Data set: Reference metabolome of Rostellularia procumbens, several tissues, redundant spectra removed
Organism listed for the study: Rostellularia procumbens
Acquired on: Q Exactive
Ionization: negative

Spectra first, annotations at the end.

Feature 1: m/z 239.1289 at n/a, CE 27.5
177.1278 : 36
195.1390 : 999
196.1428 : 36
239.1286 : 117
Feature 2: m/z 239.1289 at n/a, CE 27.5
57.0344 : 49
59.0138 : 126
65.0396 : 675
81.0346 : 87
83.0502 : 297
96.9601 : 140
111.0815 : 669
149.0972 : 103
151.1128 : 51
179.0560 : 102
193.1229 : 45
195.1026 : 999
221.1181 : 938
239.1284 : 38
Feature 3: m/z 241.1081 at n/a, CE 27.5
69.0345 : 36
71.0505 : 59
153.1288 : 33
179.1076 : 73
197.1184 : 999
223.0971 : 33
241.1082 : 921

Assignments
1 (239.1289): Likely formula C13H20O4 ([M-H]-, ion C13H19O4-).
2 (239.1289): Likely formula C13H20O4 ([M-H]-, ion C13H19O4-).
3 (241.1081): Likely formula C12H18O5 ([M-H]-, ion C12H17O5-).
